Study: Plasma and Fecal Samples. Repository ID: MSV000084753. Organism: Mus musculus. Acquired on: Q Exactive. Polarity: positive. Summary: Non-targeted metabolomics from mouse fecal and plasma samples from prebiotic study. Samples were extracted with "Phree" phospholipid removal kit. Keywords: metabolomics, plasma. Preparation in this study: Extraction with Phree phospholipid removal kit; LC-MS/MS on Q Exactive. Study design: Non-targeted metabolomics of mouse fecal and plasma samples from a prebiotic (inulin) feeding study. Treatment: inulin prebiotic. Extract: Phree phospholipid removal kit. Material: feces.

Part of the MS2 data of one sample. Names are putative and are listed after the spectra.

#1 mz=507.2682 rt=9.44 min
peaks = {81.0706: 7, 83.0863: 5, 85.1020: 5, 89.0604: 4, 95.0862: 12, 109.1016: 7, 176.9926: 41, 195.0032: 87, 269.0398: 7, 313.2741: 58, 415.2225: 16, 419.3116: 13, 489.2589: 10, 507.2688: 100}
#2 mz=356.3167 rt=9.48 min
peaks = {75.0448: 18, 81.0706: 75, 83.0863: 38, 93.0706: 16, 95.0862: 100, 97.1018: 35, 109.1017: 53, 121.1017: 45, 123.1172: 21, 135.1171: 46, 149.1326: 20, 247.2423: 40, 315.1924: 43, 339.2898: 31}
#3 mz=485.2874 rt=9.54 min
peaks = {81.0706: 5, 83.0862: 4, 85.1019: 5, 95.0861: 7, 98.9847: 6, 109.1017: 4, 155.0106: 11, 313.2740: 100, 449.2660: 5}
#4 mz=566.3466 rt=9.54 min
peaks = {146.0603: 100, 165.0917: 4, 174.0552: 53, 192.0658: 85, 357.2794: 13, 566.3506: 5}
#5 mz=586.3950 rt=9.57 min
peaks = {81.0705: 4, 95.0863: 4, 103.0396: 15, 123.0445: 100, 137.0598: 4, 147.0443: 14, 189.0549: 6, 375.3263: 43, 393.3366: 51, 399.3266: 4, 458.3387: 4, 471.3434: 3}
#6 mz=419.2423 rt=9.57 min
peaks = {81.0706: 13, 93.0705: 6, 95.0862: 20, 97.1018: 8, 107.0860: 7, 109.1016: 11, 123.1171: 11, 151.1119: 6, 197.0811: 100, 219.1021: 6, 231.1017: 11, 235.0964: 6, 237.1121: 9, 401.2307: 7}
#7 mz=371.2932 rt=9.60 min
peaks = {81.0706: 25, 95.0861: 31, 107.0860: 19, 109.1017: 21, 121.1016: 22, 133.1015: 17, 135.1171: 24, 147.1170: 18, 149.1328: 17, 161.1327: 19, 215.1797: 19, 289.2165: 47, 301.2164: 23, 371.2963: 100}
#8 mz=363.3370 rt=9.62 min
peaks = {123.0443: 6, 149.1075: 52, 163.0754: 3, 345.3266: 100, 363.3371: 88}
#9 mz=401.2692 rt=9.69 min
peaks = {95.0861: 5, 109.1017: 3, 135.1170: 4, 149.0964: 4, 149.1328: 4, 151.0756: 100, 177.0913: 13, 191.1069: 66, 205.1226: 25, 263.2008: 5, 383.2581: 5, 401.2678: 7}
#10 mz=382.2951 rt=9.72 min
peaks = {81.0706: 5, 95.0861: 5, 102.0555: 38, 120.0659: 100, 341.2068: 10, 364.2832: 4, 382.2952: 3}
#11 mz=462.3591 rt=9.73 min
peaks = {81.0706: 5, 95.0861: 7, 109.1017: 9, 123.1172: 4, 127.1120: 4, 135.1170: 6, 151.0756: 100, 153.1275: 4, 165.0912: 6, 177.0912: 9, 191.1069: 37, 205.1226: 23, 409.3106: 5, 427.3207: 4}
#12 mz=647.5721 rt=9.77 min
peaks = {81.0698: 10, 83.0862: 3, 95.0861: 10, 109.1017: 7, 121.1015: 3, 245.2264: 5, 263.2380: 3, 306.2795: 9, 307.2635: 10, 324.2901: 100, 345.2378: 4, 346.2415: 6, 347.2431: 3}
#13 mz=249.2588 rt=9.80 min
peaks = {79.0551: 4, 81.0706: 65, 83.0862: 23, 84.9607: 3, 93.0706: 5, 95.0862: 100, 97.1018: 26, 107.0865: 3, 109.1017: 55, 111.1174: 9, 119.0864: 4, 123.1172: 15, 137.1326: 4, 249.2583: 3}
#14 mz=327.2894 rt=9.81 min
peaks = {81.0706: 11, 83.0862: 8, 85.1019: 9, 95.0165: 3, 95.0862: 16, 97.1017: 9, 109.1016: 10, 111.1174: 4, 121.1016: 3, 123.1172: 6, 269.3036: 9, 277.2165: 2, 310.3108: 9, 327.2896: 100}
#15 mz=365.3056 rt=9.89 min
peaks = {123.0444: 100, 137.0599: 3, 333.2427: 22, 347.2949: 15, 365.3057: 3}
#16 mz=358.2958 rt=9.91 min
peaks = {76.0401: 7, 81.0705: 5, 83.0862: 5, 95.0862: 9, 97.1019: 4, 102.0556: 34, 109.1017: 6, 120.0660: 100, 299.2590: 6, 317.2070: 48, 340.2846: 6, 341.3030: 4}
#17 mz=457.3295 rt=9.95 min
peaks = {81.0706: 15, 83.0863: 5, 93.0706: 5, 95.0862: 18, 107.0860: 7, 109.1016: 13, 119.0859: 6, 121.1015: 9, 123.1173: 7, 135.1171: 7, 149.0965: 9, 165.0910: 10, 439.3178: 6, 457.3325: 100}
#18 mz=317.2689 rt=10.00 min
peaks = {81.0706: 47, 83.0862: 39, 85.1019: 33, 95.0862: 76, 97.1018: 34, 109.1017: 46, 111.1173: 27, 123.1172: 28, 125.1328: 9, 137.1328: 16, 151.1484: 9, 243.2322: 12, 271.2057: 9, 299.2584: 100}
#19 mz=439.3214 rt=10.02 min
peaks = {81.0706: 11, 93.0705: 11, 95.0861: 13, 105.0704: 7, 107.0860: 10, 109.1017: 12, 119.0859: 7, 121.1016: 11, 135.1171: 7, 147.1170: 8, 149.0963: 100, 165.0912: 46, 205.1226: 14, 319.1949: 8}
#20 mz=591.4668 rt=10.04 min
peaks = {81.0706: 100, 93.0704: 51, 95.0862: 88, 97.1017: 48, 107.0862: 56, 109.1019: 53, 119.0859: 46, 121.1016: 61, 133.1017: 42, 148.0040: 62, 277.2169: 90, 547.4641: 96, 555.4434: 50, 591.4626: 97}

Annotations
1 (507.2682): Lipid LPG 16:0 (C22H45O9P, [M+Na]+); chains and positions are not fixed.
Peak formulas, by exact mass: m/z 81.0706 C6H9+; m/z 83.0863 C6H11+; m/z 85.1020 C6H13+; m/z 89.0604 C4H9O2+; m/z 95.0862 C7H11+; m/z 109.1016 C8H13+; m/z 176.9926 C3H7NaO5P+; m/z 195.0032 C3H9NaO6P+; m/z 313.2741 C19H37O3+; m/z 415.2225 C19H37NaO6P+; m/z 489.2589 C22H43NaO8P+; m/z 507.2688 C22H45NaO9P+ precursor
2 (356.3167): Composition C21H42NO3+; not identified further.
Peak formulas, by exact mass: m/z 75.0448 C3H7O2+; m/z 81.0706 C6H9+; m/z 83.0863 C6H11+; m/z 93.0706 C7H9+; m/z 95.0862 C7H11+; m/z 97.1018 C7H13+; m/z 109.1017 C8H13+; m/z 121.1017 C9H13+; m/z 123.1172 C9H15+; m/z 135.1171 C10H15+; m/z 149.1326 C11H17+; m/z 247.2423 C18H31+; m/z 339.2898 C21H39O3+
3 (485.2874): C22H45O9P, [M+H]+: LPG 16:0 or an isomer (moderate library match).
Peak formulas, by exact mass: m/z 109.1017 C8H13+; m/z 155.0106 C3H8O5P+; m/z 313.2740 C19H37O3+; m/z 449.2660 C22H42O7P+
4 (566.3466): Ion C34H48NO6+, likely [M+H]+ of C34H47NO6; structure open. (p = 0.91).
Structure candidates for C34H47NO6 [M+H]+, most likely first: CC(CCC(=O)O)C1CCC2C3C(O)CC4CC(OC(=O)CC5C(=O)Nc6ccccc65)CCC4(C)C3CCC12C (in silico): 0.17; CC(CCC(=O)O)C1CCC2C3CC(O)C4CC(OC(=O)CC5C(=O)Nc6ccccc65)CCC4(C)C3CCC12C (in silico): 0.05; not listed: 0.78
Peak formulas, by exact mass: m/z 146.0603 C9H8NO+; m/z 165.0917 C10H13O2+; m/z 174.0552 C10H8NO2+; m/z 192.0658 C10H10NO3+; m/z 357.2794 C24H37O2+; m/z 566.3506 C34H48NO6+ precursor
5 (586.3950): Ion C31H56NO9+, likely [M+NH4]+ of C31H52O9; structure open. (p = 0.91).
Peak formulas, by exact mass: m/z 95.0863 C7H11+; m/z 103.0396 C4H7O3+; m/z 123.0445 C7H7O2+; m/z 147.0443 C9H7O2+; m/z 189.0549 C11H9O3+; m/z 375.3263 C25H43O2+; m/z 393.3366 C25H45O3+
6 (419.2423): Ion C24H35O6+, likely [M+H]+ of C24H34O6; structure open. Likely class: Prenol lipids. (p = 0.84).
Structure candidates for C24H34O6 [M+H]+, most likely first: COC1=C(OC)C(=O)C(CC=C(C)CCC=C(C)CCCC(C)C(=O)O)=C(C)C1=O (in silico): 0.11; not listed: 0.89
Peak formulas, by exact mass: m/z 81.0706 C6H9+; m/z 93.0705 C7H9+; m/z 95.0862 C7H11+; m/z 97.1018 C7H13+; m/z 107.0860 C8H11+; m/z 109.1016 C8H13+; m/z 123.1171 C9H15+; m/z 151.1119 C10H15O+; m/z 197.0811 C10H13O4+; m/z 219.1021 C13H15O3+; m/z 231.1017 C14H15O3+; m/z 235.0964 C13H15O4+; m/z 237.1121 C13H17O4+
7 (371.2932): Composition C25H39O2+; not identified further.
Peak formulas, by exact mass: m/z 81.0706 C6H9+; m/z 95.0861 C7H11+; m/z 107.0860 C8H11+; m/z 109.1017 C8H13+; m/z 121.1016 C9H13+; m/z 133.1015 C10H13+; m/z 135.1171 C10H15+; m/z 147.1170 C11H15+; m/z 149.1328 C11H17+; m/z 161.1327 C12H17+; m/z 215.1797 C16H23+; m/z 289.2165 C19H29O2+; m/z 301.2164 C20H29O2+; m/z 371.2963 C25H39O2+ precursor
8 (363.3370): Ion C23H43N2O+, likely [M+H]+ of C23H42N2O; structure open.
Peak formulas, by exact mass: m/z 149.1075 C9H13N2+; m/z 345.3266 C23H41N2+; m/z 363.3371 C23H43N2O+ precursor
9 (401.2692): Composition C25H37O4+; not identified further.
Peak formulas, by exact mass: m/z 95.0861 C7H11+; m/z 151.0756 C9H11O2+; m/z 177.0913 C11H13O2+; m/z 191.1069 C12H15O2+; m/z 205.1226 C13H17O2+; m/z 263.2008 C17H27O2+; m/z 383.2581 C25H35O3+; m/z 401.2678 C25H37O4+ precursor
10 (382.2951): Composition C22H40NO4+; not identified further. Likely class: Carboxylic acids and derivatives.
Peak formulas, by exact mass: m/z 81.0706 C6H9+; m/z 95.0861 C7H11+; m/z 102.0555 C4H8NO2+; m/z 120.0659 C4H10NO3+; m/z 382.2952 C22H40NO4+ precursor
11 (462.3591): Ion C28H48NO4+, likely [M+NH4]+ of C28H44O4; structure open.
Peak formulas, by exact mass: m/z 81.0706 C6H9+; m/z 95.0861 C7H11+; m/z 109.1017 C8H13+; m/z 123.1172 C9H15+; m/z 135.1170 C10H15+; m/z 151.0756 C9H11O2+; m/z 165.0912 C10H13O2+; m/z 177.0912 C11H13O2+; m/z 191.1069 C12H15O2+; m/z 205.1226 C13H17O2+; m/z 409.3106 C28H41O2+
12 (647.5721): Composition C40H75N2O4+; not identified further.
Peak formulas, by exact mass: m/z 81.0698 C6H9+; m/z 95.0861 C7H11+; m/z 109.1017 C8H13+; m/z 245.2264 C18H29+; m/z 306.2795 C20H36NO+; m/z 307.2635 C20H35O2+; m/z 324.2901 C20H38NO2+
13 (249.2588): Composition C18H33+; not identified further. (p = 1.00).
Peak formulas, by exact mass: m/z 81.0706 C6H9+; m/z 83.0862 C6H11+; m/z 93.0706 C7H9+; m/z 95.0862 C7H11+; m/z 97.1018 C7H13+; m/z 109.1017 C8H13+; m/z 111.1174 C8H15+; m/z 123.1172 C9H15+; m/z 137.1326 C10H17+; m/z 249.2583 C18H33+ precursor
14 (327.2894): Composition C20H39O3+; not identified further.
Peak formulas, by exact mass: m/z 81.0706 C6H9+; m/z 83.0862 C6H11+; m/z 85.1019 C6H13+; m/z 95.0862 C7H11+; m/z 97.1017 C7H13+; m/z 109.1016 C8H13+; m/z 111.1174 C8H15+; m/z 121.1016 C9H13+; m/z 123.1172 C9H15+; m/z 327.2896 C20H39O3+ precursor
15 (365.3056): Ion C23H41O3+, likely [M+H]+ of C23H40O3; structure open.
Peak formulas, by exact mass: m/z 123.0444 C7H7O2+; m/z 347.2949 C23H39O2+; m/z 365.3057 C23H41O3+ precursor
16 (358.2958): Composition C20H40NO4+; not identified further. (p = 1.00).
Peak formulas, by exact mass: m/z 76.0401 C2H6NO2+; m/z 81.0705 C6H9+; m/z 83.0862 C6H11+; m/z 95.0862 C7H11+; m/z 102.0556 C4H8NO2+; m/z 109.1017 C8H13+; m/z 120.0660 C4H10NO3+; m/z 299.2590 C18H35O3+; m/z 340.2846 C20H38NO3+
17 (457.3295): Best ion formula, uncertain: C29H45O4+. Another ion of the same compound would help confirm this.
Peak formulas, by exact mass: m/z 81.0706 C6H9+; m/z 83.0863 C6H11+; m/z 93.0706 C7H9+; m/z 95.0862 C7H11+; m/z 107.0860 C8H11+; m/z 109.1016 C8H13+; m/z 119.0859 C9H11+; m/z 121.1015 C9H13+; m/z 123.1173 C9H15+; m/z 135.1171 C10H15+; m/z 149.0965 C10H13O+; m/z 165.0910 C10H13O2+; m/z 457.3325 C29H45O4+ precursor
18 (317.2689): Lipid MG 15:0 (C18H36O4, [M+H]+); chains and positions are not fixed. (p = 0.97).
Peak formulas, by exact mass: m/z 81.0706 C6H9+; m/z 83.0862 C6H11+; m/z 85.1019 C6H13+; m/z 95.0862 C7H11+; m/z 97.1018 C7H13+; m/z 109.1017 C8H13+; m/z 111.1173 C8H15+; m/z 123.1172 C9H15+; m/z 125.1328 C9H17+; m/z 137.1328 C10H17+; m/z 151.1484 C11H19+; m/z 243.2322 C15H31O2+; m/z 299.2584 C18H35O3+
19 (439.3214): Composition C29H43O3+; not identified further. (p = 0.98).
Peak formulas, by exact mass: m/z 81.0706 C6H9+; m/z 93.0705 C7H9+; m/z 95.0861 C7H11+; m/z 105.0704 C8H9+; m/z 107.0860 C8H11+; m/z 109.1017 C8H13+; m/z 119.0859 C9H11+; m/z 121.1016 C9H13+; m/z 135.1171 C10H15+; m/z 147.1170 C11H15+; m/z 149.0963 C10H13O+; m/z 165.0912 C10H13O2+; m/z 205.1226 C13H17O2+
20 (591.4668): Composition C36H63O6+; not identified further.
Peak formulas, by exact mass: m/z 81.0706 C6H9+; m/z 93.0704 C7H9+; m/z 95.0862 C7H11+; m/z 97.1017 C7H13+; m/z 107.0862 C8H11+; m/z 109.1019 C8H13+; m/z 119.0859 C9H11+; m/z 121.1016 C9H13+; m/z 133.1017 C10H13+; m/z 277.2169 C18H29O2+; m/z 555.4434 C36H59O4+; m/z 591.4626 C36H63O6+ precursor
